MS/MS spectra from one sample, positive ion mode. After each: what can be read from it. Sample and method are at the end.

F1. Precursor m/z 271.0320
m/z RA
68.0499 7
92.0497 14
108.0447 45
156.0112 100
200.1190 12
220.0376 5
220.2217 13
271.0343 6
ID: Best structure, with high confidence: sulfamethizole, Cc1nnc(NS(=O)(=O)c2ccc(N)cc2)s1 (C9H10N4O2S2, [M+H]+). Class: Benzene and substituted derivatives. tR 3.9 min.
Peaks:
- 68.0499 C4H6N+
- 92.0497 C6H6N+ (piece *c1ccc(N)cc1)
- 108.0447 C6H6NO+
- 156.0112 C6H6NO2S+ (piece *S(=O)(=O)c1ccc(N)cc1)
- 271.0343 precursor
Possible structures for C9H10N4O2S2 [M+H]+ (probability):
- sulfamethizole, Cc1nnc(NS(=O)(=O)c2ccc(N)cc2)s1, p=91%
- not listed, p=9%

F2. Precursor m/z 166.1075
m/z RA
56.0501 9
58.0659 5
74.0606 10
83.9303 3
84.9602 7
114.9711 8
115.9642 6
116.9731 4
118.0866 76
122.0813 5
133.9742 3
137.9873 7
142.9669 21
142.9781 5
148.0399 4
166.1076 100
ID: Composition C6H16NO4+; not identified further. tR 4.9 min.
Peaks:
- 56.0501 C3H6N+
- 58.0659 C3H8N+
- 74.0606 C3H8NO+ loss of C3H8O3
- 118.0866 C5H12NO2+ loss of CH4O2
- 122.0813 C4H12NO3+ loss of C2H4O
- 166.1076 precursor
Possible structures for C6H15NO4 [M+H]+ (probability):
- 2-hydroxy-N,N-bis(2-hydroxyethyl)ethanamine oxide, [O-][N+](CCO)(CCO)CCO, p=48%
- not listed, p=52%

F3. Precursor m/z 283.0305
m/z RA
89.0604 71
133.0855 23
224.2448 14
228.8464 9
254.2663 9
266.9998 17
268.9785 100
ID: Unassigned. tR 2.0 min.

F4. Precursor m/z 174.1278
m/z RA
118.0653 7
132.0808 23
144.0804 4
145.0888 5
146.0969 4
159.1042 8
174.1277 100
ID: Putatively 2,2,4-Trimethyl-1,2-dihydroquinoline (C12H15N, [M+H]+): CC1=CC(C)(C)Nc2ccccc21. Compound class: Organoheterocyclic compounds > Quinolines and derivatives. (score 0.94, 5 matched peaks). tR 2.9 min.
Peaks:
- 118.0653 C8H8N+ loss of C4H8
- 132.0808 C9H10N+ loss of C3H6
- 144.0804 C10H10N+ loss of C2H6
- 145.0888 C10H11N+•
- 159.1042 C11H13N+•
- 174.1277 precursor

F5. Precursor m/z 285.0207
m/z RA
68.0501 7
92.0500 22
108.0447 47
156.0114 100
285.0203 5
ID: Putatively Sulfachloropyridazine (C10H9ClN4O2S, [M+H]+): Nc1ccc(S(=O)(=O)Nc2ccc(Cl)nn2)cc1. Belongs to Benzenoids > Benzene and substituted derivatives. tR 4.3 min.
Peaks:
- 68.0501 C4H6N+
- 92.0500 C6H6N+ (piece *c1ccc(N)cc1)
- 108.0447 C6H6NO+
- 156.0114 C6H6NO2S+ (piece *S(=O)(=O)c1ccc(N)cc1)
- 285.0203 precursor

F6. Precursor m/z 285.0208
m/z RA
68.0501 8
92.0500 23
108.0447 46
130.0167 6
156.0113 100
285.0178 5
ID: Sulfachloropyridazine, C10H9ClN4O2S, [M+H]+, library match (level 2). SMILES Nc1ccc(S(=O)(=O)Nc2ccc(Cl)nn2)cc1. Compound class: Benzenoids > Benzene and substituted derivatives. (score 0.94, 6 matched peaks). tR 4.4 min.
Peaks:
- 68.0501 C4H6N+
- 92.0500 C6H6N+ (piece *c1ccc(N)cc1)
- 108.0447 C6H6NO+
- 130.0167 C4H5ClN3+ (piece *Nc1ccc(Cl)nn1)
- 156.0113 C6H6NO2S+ (piece *S(=O)(=O)c1ccc(N)cc1)

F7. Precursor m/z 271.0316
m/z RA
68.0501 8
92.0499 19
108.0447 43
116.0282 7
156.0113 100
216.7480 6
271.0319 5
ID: Level 2: sulfamethizole | C9H10N4O2S2 | [M+H]+ | Cc1nnc(NS(=O)(=O)c2ccc(N)cc2)s1. (Benzenoids > Benzene and substituted derivatives). tR 3.7 min.
Peaks:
- 68.0501 C4H6N+
- 92.0499 C6H6N+ (piece *c1ccc(N)cc1)
- 108.0447 C6H6NO+
- 116.0282 C3H6N3S+
- 156.0113 C6H6NO2S+ (piece *S(=O)(=O)c1ccc(N)cc1)
- 271.0319 precursor

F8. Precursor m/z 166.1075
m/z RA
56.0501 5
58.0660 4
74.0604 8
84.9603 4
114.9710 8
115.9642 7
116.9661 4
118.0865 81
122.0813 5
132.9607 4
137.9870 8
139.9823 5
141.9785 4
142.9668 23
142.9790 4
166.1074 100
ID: Composition C6H16NO4+; not identified further. tR 4.7 min.
Peaks:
- 56.0501 C3H6N+
- 58.0660 C3H8N+
- 74.0604 C3H8NO+ loss of C3H8O3
- 118.0865 C5H12NO2+ loss of CH4O2
- 122.0813 C4H12NO3+ loss of C2H4O
- 166.1074 precursor
Possible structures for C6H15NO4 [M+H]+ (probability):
- 2-hydroxy-N,N-bis(2-hydroxyethyl)ethanamine oxide, [O-][N+](CCO)(CCO)CCO, p=45%
- not listed, p=55%

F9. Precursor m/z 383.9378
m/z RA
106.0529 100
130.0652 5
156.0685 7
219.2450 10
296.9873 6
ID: No annotation. tR 4.1 min.

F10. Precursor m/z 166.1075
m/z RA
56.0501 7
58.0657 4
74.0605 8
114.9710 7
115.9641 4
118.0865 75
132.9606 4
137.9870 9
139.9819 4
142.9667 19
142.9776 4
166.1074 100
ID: Composition C6H16NO4+; not identified further. tR 4.3 min.
Peaks:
- 56.0501 C3H6N+
- 58.0657 C3H8N+
- 74.0605 C3H8NO+ loss of C3H8O3
- 118.0865 C5H12NO2+ loss of CH4O2
- 166.1074 precursor
Possible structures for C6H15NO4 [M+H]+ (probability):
- 2-hydroxy-N,N-bis(2-hydroxyethyl)ethanamine oxide, [O-][N+](CCO)(CCO)CCO, p=45%
- not listed, p=55%

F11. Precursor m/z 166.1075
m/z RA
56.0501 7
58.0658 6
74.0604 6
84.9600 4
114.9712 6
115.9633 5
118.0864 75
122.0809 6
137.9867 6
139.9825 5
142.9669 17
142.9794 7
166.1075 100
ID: Composition C6H16NO4+; not identified further. tR 4.5 min.
Peaks:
- 56.0501 C3H6N+
- 58.0658 C3H8N+
- 74.0604 C3H8NO+ loss of C3H8O3
- 118.0864 C5H12NO2+ loss of CH4O2
- 122.0809 C4H12NO3+ loss of C2H4O
- 166.1075 precursor
Possible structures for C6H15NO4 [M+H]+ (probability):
- 2-hydroxy-N,N-bis(2-hydroxyethyl)ethanamine oxide, [O-][N+](CCO)(CCO)CCO, p=45%
- not listed, p=55%

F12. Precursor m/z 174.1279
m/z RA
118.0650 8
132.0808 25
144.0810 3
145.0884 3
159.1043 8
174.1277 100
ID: Neutral formula C12H15N ([M+H]+); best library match 2,2,4-Trimethyl-1,2-dihydroquinoline, SMILES c1cccc2c1NC(C)(C)C=C2C. Compound class: Organoheterocyclic compounds / Quinolines and derivatives. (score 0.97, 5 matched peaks). tR 2.0 min.
Peaks:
- 118.0650 C8H8N+ loss of C4H8
- 132.0808 C9H10N+ loss of C3H6
- 144.0810 C10H10N+ loss of C2H6
- 145.0884 C10H11N+•
- 159.1043 C11H13N+•
- 174.1277 precursor

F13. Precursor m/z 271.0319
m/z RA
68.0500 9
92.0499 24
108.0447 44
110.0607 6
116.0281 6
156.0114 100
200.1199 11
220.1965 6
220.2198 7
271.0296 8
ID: sulfamethizole, C9H10N4O2S2, [M+H]+, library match (level 2). SMILES Cc1nnc(NS(=O)(=O)c2ccc(N)cc2)s1. (Benzenoids > Benzene and substituted derivatives). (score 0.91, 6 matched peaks). tR 3.8 min.
Peaks:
- 68.0500 C4H6N+
- 92.0499 C6H6N+ (piece *c1ccc(N)cc1)
- 108.0447 C6H6NO+
- 110.0607 C6H8NO+
- 116.0281 C3H6N3S+
- 156.0114 C6H6NO2S+ (piece *S(=O)(=O)c1ccc(N)cc1)
- 271.0296 precursor

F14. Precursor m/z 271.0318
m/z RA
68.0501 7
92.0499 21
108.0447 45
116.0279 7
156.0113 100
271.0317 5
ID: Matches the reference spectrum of sulfamethizole. Formula C9H10N4O2S2, ion [M+H]+, structure Cc1nnc(NS(=O)(=O)c2ccc(N)cc2)s1. Compound class: Benzenoids / Benzene and substituted derivatives. tR 3.6 min.
Peaks:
- 68.0501 C4H6N+
- 92.0499 C6H6N+ (piece *c1ccc(N)cc1)
- 108.0447 C6H6NO+
- 116.0279 C3H6N3S+
- 156.0113 C6H6NO2S+ (piece *S(=O)(=O)c1ccc(N)cc1)
- 271.0317 precursor

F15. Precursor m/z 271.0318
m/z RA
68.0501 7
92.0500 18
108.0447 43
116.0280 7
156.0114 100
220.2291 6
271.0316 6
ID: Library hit: sulfamethizole; C9H10N4O2S2; [M+H]+; Cc1nnc(NS(=O)(=O)c2ccc(N)cc2)s1. (Benzenoids / Benzene and substituted derivatives). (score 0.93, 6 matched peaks). tR 3.7 min.
Peaks:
- 68.0501 C4H6N+
- 92.0500 C6H6N+ (piece *c1ccc(N)cc1)
- 108.0447 C6H6NO+
- 116.0280 C3H6N3S+
- 156.0114 C6H6NO2S+ (piece *S(=O)(=O)c1ccc(N)cc1)
- 271.0316 precursor

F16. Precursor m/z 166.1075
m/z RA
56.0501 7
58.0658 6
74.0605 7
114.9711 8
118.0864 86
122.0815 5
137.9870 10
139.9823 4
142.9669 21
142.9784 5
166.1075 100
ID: Composition C6H16NO4+; not identified further. tR 4.4 min.
Peaks:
- 56.0501 C3H6N+
- 58.0658 C3H8N+
- 74.0605 C3H8NO+ loss of C3H8O3
- 118.0864 C5H12NO2+ loss of CH4O2
- 122.0815 C4H12NO3+ loss of C2H4O
- 166.1075 precursor
Possible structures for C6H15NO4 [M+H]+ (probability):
- 2-hydroxy-N,N-bis(2-hydroxyethyl)ethanamine oxide, [O-][N+](CCO)(CCO)CCO, p=45%
- not listed, p=55%

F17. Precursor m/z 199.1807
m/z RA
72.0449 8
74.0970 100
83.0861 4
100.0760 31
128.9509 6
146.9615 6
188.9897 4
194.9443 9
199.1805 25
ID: C11H23N2O+; most likely C11H22N2O as [M+H]+. No structure assigned. Class: Organic carbonic acids and derivatives. tR 2.1 min.
Peaks:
- 72.0449 C3H6NO+
- 74.0970 C4H12N+
- 83.0861 C6H11+
- 100.0760 C5H10NO+ loss of C6H13N
- 199.1805 precursor
Possible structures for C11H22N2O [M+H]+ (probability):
- 3-cyclohexyl-1,1-diethylurea, CCN(CC)C(=O)NC1CCCCC1, p=45%
- not listed, p=55%

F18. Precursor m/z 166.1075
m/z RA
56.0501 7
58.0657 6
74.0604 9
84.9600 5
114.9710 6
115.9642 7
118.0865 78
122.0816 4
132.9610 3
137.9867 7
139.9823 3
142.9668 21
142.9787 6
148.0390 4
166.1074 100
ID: Composition C6H16NO4+; not identified further. tR 4.8 min.
Peaks:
- 56.0501 C3H6N+
- 58.0657 C3H8N+
- 74.0604 C3H8NO+ loss of C3H8O3
- 118.0865 C5H12NO2+ loss of CH4O2
- 122.0816 C4H12NO3+ loss of C2H4O
- 166.1074 precursor
Possible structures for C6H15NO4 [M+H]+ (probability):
- 2-hydroxy-N,N-bis(2-hydroxyethyl)ethanamine oxide, [O-][N+](CCO)(CCO)CCO, p=45%
- not listed, p=55%

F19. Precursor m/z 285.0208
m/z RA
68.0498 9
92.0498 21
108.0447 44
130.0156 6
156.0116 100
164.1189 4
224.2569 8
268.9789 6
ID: [M+H]+ of Sulfachloropyridazine (C10H9ClN4O2S); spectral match. Nc1ccc(S(=O)(=O)Nc2ccc(Cl)nn2)cc1. Compound class: Benzenoids / Benzene and substituted derivatives. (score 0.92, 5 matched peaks). tR 4.5 min.
Peaks:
- 68.0498 C4H6N+
- 92.0498 C6H6N+ (piece *c1ccc(N)cc1)
- 108.0447 C6H6NO+
- 156.0116 C6H6NO2S+ (piece *S(=O)(=O)c1ccc(N)cc1)

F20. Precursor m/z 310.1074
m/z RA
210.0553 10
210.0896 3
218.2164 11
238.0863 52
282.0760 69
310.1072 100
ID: Best ion formula, uncertain: C18H16NO4+. tR 2.8 min.
Peaks:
- 210.0553 C13H8NO2+
- 238.0863 C15H12NO2+ loss of C3H4O2
- 282.0760 C16H12NO4+ loss of C2H4
- 310.1072 precursor

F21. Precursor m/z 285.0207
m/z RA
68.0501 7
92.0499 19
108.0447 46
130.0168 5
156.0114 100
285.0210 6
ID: Sulfachloropyridazine, C10H9ClN4O2S, [M+H]+, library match (level 2). SMILES Nc1ccc(S(=O)(=O)Nc2ccc(Cl)nn2)cc1. Belongs to Benzene and substituted derivatives. tR 4.2 min.
Peaks:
- 68.0501 C4H6N+
- 92.0499 C6H6N+ (piece *c1ccc(N)cc1)
- 108.0447 C6H6NO+
- 130.0168 C4H5ClN3+ (piece *Nc1ccc(Cl)nn1)
- 156.0114 C6H6NO2S+ (piece *S(=O)(=O)c1ccc(N)cc1)
- 285.0210 precursor

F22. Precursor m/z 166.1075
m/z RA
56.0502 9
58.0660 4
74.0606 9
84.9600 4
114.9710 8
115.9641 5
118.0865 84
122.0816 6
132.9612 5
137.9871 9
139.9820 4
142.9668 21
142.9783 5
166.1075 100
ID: Composition C6H16NO4+; not identified further. tR 4.2 min.
Peaks:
- 56.0502 C3H6N+
- 58.0660 C3H8N+
- 74.0606 C3H8NO+ loss of C3H8O3
- 118.0865 C5H12NO2+ loss of CH4O2
- 122.0816 C4H12NO3+ loss of C2H4O
- 166.1075 precursor
Possible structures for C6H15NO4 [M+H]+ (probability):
- 2-hydroxy-N,N-bis(2-hydroxyethyl)ethanamine oxide, [O-][N+](CCO)(CCO)CCO, p=45%
- not listed, p=55%

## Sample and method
Instrument: Q Exactive HF
Preparation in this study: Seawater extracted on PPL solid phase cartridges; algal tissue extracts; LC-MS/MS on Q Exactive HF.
This injection: run type: pooled QC
Project: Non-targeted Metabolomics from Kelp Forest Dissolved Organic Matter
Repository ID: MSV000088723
